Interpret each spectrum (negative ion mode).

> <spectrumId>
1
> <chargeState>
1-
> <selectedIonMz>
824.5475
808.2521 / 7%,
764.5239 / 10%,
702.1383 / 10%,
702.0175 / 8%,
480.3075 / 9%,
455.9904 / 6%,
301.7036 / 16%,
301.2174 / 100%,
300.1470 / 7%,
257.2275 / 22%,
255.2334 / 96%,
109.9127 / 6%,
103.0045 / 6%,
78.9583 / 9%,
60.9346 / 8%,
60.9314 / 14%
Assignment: phosphatidylcholine; PC 16:0_20:5; C44H78NO8P; [M+HCOO]-. Retention time: 555 s.
Peaks: 103.0045: C3H3O4-; 255.2334: C16H31O2-; 300.1470: C14H22NO6-

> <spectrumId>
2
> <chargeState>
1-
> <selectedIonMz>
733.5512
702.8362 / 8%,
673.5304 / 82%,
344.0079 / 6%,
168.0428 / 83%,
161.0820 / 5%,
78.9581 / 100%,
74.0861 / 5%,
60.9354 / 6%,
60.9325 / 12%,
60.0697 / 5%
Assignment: Lipid: SM 33:1;O2 (C38H77N2O6P, [M+HCOO]-). Retention time: 555 s.
Peaks: 161.0820: C7H13O4-; 168.0428: C8H8O4-•; 673.5304: C37H74N2O6P- (C2H4O2 lost)

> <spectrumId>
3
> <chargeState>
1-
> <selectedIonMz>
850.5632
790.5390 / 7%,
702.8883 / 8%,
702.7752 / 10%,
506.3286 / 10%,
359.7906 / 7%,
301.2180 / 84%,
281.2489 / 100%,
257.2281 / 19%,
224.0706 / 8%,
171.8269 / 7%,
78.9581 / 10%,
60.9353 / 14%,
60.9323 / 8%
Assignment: [M+HCOO]- of PC 18:1_20:5, C46H80NO8P (rule-based lipid annotation). Retention time: 557 s.
Peaks: 224.0706: C7H15NO5P-; 257.2281: C19H29-; 281.2489: C18H33O2-; 301.2180: C20H29O2-; 506.3286: C25H49NO7P-

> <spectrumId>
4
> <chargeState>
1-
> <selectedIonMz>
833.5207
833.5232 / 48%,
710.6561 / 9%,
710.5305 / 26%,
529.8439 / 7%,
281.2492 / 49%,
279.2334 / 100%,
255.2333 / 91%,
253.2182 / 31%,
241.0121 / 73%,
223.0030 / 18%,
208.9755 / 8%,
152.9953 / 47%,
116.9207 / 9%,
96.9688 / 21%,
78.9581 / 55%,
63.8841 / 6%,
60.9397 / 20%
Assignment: Lipid: PI 34:2 (C43H79O13P, [M-H]-). Only the total of carbons and double bonds is known. Retention time: 559 s.
Peaks: 223.0030: C6H8O7P-; 241.0121: C6H10O8P-; 253.2182: C16H29O2-; 255.2333: C16H31O2-; 279.2334: C18H31O2-; 281.2492: C18H33O2-; 710.5305: C41H75O7P-•; 833.5232: C43H78O13P- (precursor)

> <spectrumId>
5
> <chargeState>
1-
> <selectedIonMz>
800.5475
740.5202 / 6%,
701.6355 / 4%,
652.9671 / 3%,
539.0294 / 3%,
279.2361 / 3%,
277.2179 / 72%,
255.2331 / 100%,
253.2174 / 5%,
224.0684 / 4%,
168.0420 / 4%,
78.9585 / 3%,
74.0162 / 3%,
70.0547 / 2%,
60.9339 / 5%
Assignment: Likely formula C42H78NO8P ([M+HCOO]-, ion C43H79NO10P-). Class: Glycerophospholipids. Retention time: 561 s.
Peaks: 253.2174: C16H29O2-; 255.2331: C16H31O2-; 277.2179: C18H29O2-

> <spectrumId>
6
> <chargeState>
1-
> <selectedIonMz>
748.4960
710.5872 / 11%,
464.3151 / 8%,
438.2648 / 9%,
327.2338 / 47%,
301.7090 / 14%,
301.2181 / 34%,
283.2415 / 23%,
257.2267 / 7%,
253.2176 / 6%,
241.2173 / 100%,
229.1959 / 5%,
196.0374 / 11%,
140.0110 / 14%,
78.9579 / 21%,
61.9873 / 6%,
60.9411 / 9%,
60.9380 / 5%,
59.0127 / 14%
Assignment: PE 15:0_22:6, C42H72NO8P, [M-H]-; phosphatidylethanolamine by its class-specific fragments. Retention time: 561 s.
Peaks: 253.2176: C16H29O2-; 301.2181: C20H29O2-; 327.2338: C22H31O2-; 438.2648: C20H41NO7P-; 464.3151: C23H47NO6P-

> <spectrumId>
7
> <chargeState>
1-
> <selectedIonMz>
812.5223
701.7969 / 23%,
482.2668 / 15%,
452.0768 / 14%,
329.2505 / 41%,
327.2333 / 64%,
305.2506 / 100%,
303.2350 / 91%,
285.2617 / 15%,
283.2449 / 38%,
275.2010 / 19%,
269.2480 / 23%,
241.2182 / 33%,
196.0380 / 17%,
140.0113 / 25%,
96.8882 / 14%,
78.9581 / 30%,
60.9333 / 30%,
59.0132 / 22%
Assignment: phosphatidylethanolamine; PE 42:9; C47H76NO8P; [M-H]-. Retention time: 563 s.
Peaks: 59.0132: C2H3O2-; 140.0113: C6H4O4-•; 196.0380: C5H11NO5P-; 241.2182: C15H29O2-; 283.2449: C21H31-; 303.2350: C20H31O2-; 305.2506: C20H33O2-; 327.2333: C22H31O2-; 329.2505: C22H33O2-

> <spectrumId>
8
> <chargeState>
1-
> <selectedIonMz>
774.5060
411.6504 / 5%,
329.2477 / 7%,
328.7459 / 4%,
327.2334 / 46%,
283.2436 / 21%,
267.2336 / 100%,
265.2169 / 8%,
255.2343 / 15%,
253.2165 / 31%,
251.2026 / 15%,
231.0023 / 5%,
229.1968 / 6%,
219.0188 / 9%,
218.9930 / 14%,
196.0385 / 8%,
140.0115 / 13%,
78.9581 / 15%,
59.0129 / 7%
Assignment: Level 3: PE 17:1_22:6 | C44H74NO8P | [M-H]-. Retention time: 563 s.
Peaks: 140.0115: C2H7NO4P-; 196.0385: C5H11NO5P-; 229.1968: C17H25-; 251.2026: C16H27O2-; 255.2343: C16H31O2-; 267.2336: C17H31O2-; 283.2436: C21H31-; 327.2334: C22H31O2-

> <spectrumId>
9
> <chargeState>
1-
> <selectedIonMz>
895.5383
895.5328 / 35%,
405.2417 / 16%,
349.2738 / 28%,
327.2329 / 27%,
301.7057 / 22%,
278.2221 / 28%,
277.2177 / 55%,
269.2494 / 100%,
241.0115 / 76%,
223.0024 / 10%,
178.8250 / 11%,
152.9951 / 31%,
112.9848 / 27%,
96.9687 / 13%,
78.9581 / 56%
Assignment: phosphatidylinositol; PI 17:0_22:6; C48H81O13P; [M-H]-. Retention time: 566 s.
Peaks: 223.0024: C6H8O7P-; 269.2494: C17H33O2-; 277.2177: C18H29O2-; 327.2329: C15H36O5P-; 405.2417: C20H38O6P-; 895.5328: C48H80O13P- (precursor)

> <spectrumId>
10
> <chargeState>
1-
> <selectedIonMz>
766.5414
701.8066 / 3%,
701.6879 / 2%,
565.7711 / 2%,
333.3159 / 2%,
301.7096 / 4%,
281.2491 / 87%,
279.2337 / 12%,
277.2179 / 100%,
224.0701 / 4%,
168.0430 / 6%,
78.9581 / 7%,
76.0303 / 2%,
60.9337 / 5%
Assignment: Likely formula C43H78NO8P ([M-H]-, ion C43H77NO8P-). Class: Glycerophospholipids. Retention time: 570 s.
Possible structures for C43H78NO8P [M-H]- (probability): CCC=CCC=CCC=CCCCCCCCC(=O)OCC(COP(=O)(O)OCCN(C)C)OC(=O)CCCCCCCCCC=CCCCCCC 18%; other 82%
Peaks: 168.0430: C4H11NO4P-; 224.0701: C7H15NO5P-; 277.2179: C18H29O2-; 279.2337: C18H31O2-; 281.2491: C18H33O2-

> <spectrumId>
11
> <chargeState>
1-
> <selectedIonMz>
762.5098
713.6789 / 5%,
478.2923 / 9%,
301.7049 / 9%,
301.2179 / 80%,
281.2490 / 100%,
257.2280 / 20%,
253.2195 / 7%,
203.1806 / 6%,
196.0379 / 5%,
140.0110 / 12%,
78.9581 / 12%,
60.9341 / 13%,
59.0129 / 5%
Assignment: phosphatidylethanolamine; PE 18:1_20:5; C43H74NO8P; [M-H]-. Retention time: 573 s.
Peaks: 196.0379: C5H11NO5P-; 203.1806: C15H23-; 257.2280: C19H29-; 281.2490: C18H33O2-; 301.2179: C20H29O2-

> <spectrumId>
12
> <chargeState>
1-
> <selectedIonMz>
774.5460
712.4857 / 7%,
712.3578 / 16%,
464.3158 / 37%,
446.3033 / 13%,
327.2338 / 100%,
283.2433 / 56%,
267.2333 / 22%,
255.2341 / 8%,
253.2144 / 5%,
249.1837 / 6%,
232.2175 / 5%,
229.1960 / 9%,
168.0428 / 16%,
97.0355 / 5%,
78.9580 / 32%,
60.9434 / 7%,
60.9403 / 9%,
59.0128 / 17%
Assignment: Likely formula C45H78NO7P ([M-H]-, ion C45H77NO7P-). Retention time: 573 s.
Peaks: 168.0428: C8H8O4-•; 255.2341: C16H31O2-; 267.2333: C17H31O2-; 327.2338: C22H31O2-; 464.3158: C23H47NO6P-

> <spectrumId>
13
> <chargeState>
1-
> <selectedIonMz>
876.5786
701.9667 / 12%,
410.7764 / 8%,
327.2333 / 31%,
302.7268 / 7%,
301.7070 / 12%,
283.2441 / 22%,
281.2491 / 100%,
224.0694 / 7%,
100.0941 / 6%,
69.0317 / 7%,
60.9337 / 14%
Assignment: Likely formula C48H82NO8P ([M+HCOO]-, ion C49H83NO10P-). Class: Glycerophospholipids. Retention time: 576 s.
Peaks: 224.0694: C7H15NO5P-; 281.2491: C18H33O2-; 283.2441: C21H31-; 327.2333: C22H31O2-

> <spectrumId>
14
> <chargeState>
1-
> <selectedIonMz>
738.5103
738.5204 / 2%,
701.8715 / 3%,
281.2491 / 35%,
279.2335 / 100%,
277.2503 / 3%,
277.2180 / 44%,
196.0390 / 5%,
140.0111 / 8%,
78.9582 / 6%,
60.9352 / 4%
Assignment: PE 36:4, C41H74NO8P, [M-H]-; phosphatidylethanolamine by its class-specific fragments. Retention time: 576 s.
Peaks: 196.0390: C5H11NO5P-; 277.2180: C18H29O2-; 279.2335: C18H31O2-; 281.2491: C18H33O2-

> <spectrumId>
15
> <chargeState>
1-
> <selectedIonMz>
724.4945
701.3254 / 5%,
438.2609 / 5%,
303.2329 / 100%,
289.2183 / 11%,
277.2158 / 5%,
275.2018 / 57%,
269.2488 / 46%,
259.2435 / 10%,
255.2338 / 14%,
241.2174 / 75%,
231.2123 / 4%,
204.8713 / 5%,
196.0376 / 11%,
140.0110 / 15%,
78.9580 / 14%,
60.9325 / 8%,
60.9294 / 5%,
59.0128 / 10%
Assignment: Fragments are those of a phosphatidylethanolamine. Mass fits PE 35:4, C40H72NO8P, as [M-H]-. Retention time: 579 s.
Peaks: 196.0376: C9H8O5-•; 231.2123: C17H27-; 241.2174: C15H29O2-; 255.2338: C16H31O2-; 259.2435: C19H31-; 269.2488: C17H33O2-; 289.2183: C19H29O2-

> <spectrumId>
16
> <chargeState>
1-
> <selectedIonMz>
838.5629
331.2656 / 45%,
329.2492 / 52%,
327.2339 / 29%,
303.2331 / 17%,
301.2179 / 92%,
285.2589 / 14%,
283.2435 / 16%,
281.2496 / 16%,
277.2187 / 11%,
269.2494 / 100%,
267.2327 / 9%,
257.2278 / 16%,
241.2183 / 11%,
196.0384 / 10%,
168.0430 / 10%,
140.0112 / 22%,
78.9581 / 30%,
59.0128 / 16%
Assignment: phosphatidylcholine; PC 17:0_20:5; C45H80NO8P; [M+HCOO]-. Retention time: 580 s.
Peaks: 140.0112: C6H4O4-•; 168.0430: C4H11NO4P-; 196.0384: C5H11NO5P-; 241.2183: C15H29O2-; 257.2278: C19H29-; 269.2494: C17H33O2-; 277.2187: C18H29O2-; 281.2496: C18H33O2-; 283.2435: C21H31-; 301.2179: C20H29O2-; 327.2339: C22H31O2-; 329.2492: C22H33O2-; 331.2656: C22H35O2-

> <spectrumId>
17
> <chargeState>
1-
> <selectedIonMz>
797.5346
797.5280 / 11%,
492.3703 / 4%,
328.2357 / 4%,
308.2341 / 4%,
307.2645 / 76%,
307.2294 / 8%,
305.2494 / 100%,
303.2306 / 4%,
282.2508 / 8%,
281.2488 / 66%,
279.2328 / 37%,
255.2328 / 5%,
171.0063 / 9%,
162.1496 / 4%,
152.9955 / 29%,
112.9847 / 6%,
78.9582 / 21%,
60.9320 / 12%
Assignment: Lipid: PG 38:4 (C44H79O10P, [M-H]-). Retention time: 580 s.
Peaks: 152.9955: C3H6O5P-; 171.0063: C3H8O6P-; 281.2488: C18H33O2-; 305.2494: C20H33O2-; 307.2294: C19H31O3-; 797.5280: C44H78O10P- (precursor)

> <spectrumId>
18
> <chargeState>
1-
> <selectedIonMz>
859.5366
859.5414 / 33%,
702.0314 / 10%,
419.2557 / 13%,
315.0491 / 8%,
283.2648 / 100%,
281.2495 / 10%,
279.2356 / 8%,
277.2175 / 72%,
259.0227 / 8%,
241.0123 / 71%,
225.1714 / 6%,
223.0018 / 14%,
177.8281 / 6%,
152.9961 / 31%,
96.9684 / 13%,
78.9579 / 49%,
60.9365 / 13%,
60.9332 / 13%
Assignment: Head-group and chain ions give phosphatidylinositol: PI 18:0_18:3, C45H81O13P, [M-H]-. Double-bond positions are not determined. Retention time: 581 s.
Peaks: 152.9961: C3H6O5P-; 223.0018: C6H8O7P-; 241.0123: C6H10O8P-; 259.0227: C6H12O9P-; 281.2495: C18H33O2-; 283.2648: C18H35O2-; 315.0491: C9H16O10P-; 859.5414: C45H80O13P- (precursor)

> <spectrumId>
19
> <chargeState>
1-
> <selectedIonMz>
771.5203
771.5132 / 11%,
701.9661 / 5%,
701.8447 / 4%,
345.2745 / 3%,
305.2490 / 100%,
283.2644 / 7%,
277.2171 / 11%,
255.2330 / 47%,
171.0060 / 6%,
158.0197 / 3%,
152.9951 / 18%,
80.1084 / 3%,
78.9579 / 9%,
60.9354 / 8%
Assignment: PG 16:0_20:3, C42H77O10P, [M-H]-; phosphatidylglycerol (or its isomer BMP) by its class-specific fragments. Retention time: 582 s.
Peaks: 305.2490: C20H33O2-; 771.5132: C42H76O10P- (precursor)

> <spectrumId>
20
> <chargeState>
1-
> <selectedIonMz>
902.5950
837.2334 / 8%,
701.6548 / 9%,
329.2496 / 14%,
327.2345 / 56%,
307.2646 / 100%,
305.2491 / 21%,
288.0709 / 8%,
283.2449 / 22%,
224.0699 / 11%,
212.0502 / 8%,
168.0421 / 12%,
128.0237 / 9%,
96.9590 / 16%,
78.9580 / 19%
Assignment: Likely formula C50H84NO8P ([M+HCOO]-, ion C51H85NO10P-). Class: Glycerophospholipids. Retention time: 582 s.
Peaks: 224.0699: C7H15NO5P-; 283.2449: C21H31-; 305.2491: C20H33O2-; 307.2646: C20H35O2-; 327.2345: C22H31O2-; 329.2496: C22H33O2-

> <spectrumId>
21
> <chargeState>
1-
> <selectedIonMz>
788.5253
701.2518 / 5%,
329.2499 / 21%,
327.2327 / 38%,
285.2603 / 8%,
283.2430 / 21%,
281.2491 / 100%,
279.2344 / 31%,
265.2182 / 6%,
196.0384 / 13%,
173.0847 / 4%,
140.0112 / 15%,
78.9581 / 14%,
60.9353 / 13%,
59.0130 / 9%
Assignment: phosphatidylethanolamine; PE 40:7; C45H76NO8P; [M-H]-. Retention time: 586 s.
Peaks: 140.0112: C6H4O4-•; 196.0384: C5H11NO5P-; 265.2182: C17H29O2-; 279.2344: C18H31O2-; 281.2491: C18H33O2-; 285.2603: C21H33-; 327.2327: C15H36O5P-; 329.2499: C22H33O2-

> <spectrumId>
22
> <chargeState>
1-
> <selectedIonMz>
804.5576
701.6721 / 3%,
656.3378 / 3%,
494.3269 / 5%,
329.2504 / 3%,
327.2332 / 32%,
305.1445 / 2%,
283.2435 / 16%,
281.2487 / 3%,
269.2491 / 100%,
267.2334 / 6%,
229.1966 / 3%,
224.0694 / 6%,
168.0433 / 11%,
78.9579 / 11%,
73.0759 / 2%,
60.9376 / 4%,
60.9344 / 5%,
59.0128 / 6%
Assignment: Likely formula C46H80NO8P ([M-H]-, ion C46H79NO8P-). Class: Glycerophospholipids. Retention time: 589 s.
Peaks: 168.0433: C4H11NO4P-; 224.0694: C7H15NO5P-; 267.2334: C17H31O2-; 269.2491: C17H33O2-; 283.2435: C21H31-; 327.2332: C22H31O2-; 494.3269: C24H49NO7P-

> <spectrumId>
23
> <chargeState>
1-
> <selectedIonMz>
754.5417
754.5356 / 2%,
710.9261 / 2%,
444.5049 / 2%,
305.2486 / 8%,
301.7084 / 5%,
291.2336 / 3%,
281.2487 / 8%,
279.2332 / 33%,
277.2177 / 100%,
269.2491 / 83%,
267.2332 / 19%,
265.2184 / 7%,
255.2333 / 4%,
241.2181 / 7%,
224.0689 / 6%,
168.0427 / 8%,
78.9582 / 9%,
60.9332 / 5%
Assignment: Likely formula C42H78NO8P ([M-H]-, ion C42H77NO8P-). Class: Glycerophospholipids. Retention time: 589 s.
Peaks: 241.2181: C15H29O2-; 255.2333: C16H31O2-; 265.2184: C17H29O2-; 267.2332: C17H31O2-; 269.2491: C17H33O2-; 277.2177: C18H29O2-; 279.2332: C18H31O2-; 754.5356: C42H77NO8P- (precursor)

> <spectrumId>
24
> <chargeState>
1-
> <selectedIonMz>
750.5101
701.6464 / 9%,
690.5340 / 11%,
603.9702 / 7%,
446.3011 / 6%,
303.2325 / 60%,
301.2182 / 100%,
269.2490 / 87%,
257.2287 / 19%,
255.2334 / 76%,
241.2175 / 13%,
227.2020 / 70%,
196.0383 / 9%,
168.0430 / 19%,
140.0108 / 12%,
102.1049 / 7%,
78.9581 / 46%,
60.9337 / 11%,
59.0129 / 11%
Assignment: [M-H]- of PE 17:0_20:5, C42H74NO8P (rule-based lipid annotation). Retention time: 594 s.
Peaks: 168.0430: C4H11NO4P-; 196.0383: C5H11NO5P-; 227.2020: C14H27O2-; 241.2175: C15H29O2-; 255.2334: C16H31O2-; 257.2287: C19H29-; 269.2490: C17H33O2-; 301.2182: C20H29O2-

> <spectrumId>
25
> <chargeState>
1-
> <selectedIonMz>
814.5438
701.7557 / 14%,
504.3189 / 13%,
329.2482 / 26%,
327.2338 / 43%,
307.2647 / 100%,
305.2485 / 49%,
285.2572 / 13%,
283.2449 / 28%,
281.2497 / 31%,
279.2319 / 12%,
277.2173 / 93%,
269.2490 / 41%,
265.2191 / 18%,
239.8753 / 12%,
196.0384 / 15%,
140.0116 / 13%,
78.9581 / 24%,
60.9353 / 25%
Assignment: Lipid: PE 42:8 (C47H78NO8P, [M-H]-). Retention time: 595 s.
Peaks: 140.0116: C2H7NO4P-; 196.0384: C5H11NO5P-; 265.2191: C17H29O2-; 269.2490: C17H33O2-; 281.2497: C18H33O2-; 283.2449: C21H31-; 307.2647: C20H35O2-; 327.2338: C22H31O2-

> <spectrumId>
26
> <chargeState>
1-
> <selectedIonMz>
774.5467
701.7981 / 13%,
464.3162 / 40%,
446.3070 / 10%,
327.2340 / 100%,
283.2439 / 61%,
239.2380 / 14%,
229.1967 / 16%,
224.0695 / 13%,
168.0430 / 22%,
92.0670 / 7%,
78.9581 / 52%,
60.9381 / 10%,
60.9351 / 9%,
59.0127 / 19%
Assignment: Likely formula C45H78NO7P ([M-H]-, ion C45H77NO7P-). Class: Glycerophospholipids. Retention time: 600 s.
Peaks: 168.0430: C4H11NO4P-; 224.0695: C7H15NO5P-; 229.1967: C17H25-; 283.2439: C21H31-; 327.2340: C22H31O2-; 446.3070: C23H45NO5P-; 464.3162: C23H47NO6P-

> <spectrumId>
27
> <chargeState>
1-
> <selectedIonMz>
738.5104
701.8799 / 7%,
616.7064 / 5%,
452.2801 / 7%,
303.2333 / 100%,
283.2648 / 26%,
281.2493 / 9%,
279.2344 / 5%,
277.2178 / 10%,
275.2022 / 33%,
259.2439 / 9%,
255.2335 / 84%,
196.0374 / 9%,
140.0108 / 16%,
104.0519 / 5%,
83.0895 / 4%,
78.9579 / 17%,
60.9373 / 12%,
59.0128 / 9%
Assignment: [M-H]- of PE 16:0_20:4, C41H74NO8P (rule-based lipid annotation). Retention time: 601 s.
Peaks: 104.0519: C7H6N-; 255.2335: C16H31O2-; 259.2439: C19H31-; 275.2022: C18H27O2-; 277.2178: C18H29O2-; 279.2344: C18H31O2-; 281.2493: C18H33O2-; 283.2648: C18H35O2-; 303.2333: C20H31O2-; 452.2801: C21H43NO7P-

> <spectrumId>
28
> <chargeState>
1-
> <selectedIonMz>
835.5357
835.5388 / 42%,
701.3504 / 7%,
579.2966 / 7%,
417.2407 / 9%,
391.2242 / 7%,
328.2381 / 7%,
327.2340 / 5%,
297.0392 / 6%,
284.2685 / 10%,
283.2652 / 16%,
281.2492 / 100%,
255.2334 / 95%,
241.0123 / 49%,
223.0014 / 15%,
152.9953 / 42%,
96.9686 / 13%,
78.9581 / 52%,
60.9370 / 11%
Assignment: Lipid: PI 16:0_18:1 (C43H81O13P, [M-H]-). Retention time: 602 s.
Peaks: 223.0014: C6H8O7P-; 241.0123: C6H10O8P-; 255.2334: C16H31O2-; 281.2492: C18H33O2-; 283.2652: C18H35O2-; 297.0392: C9H14O9P-; 327.2340: C22H31O2-; 579.2966: C27H48O11P-; 835.5388: C43H80O13P- (precursor)

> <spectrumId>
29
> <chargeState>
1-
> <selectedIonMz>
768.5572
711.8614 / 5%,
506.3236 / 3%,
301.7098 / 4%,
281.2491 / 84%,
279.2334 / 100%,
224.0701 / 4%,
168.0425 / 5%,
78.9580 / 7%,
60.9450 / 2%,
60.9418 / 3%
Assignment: Likely formula C43H80NO8P ([M-H]-, ion C43H79NO8P-). Class: Glycerophospholipids. Retention time: 604 s.
Possible structures for C43H80NO8P [M-H]- (probability): PE-NMe2(18:2(9Z,12Z)/18:1(9Z)), CCCCCC=CCC=CCCCCCCCC(=O)OCC(COP(=O)(O)OCCN(C)C)OC(=O)CCCCCCCC=CCCCCCCCC 14%; PE-NMe2(18:1(9Z)/18:2(9Z,12Z)), CCCCCC=CCC=CCCCCCCCC(=O)OC(COC(=O)CCCCCCCC=CCCCCCCCC)COP(=O)(O)OCCN(C)C 3%; other 83%
Peaks: 279.2334: C18H31O2-; 281.2491: C18H33O2-

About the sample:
Source: Danio rerio
Acquired on: Thermo Q Exactive HF-X Orbitrap
Sample: time: 4 weeks; material: muscle; method: reversed phase C18, positive/negative switching, lipidomics; genotype: tango2 mutant; chromatography: Reversed phase; ACQUITY UPLC BEH C18 (100 x 2.1mm,1.7um)
Dataset: Lipidomics of Tango2 Deficient and Wildtype Zebrafish Muscle Tissue
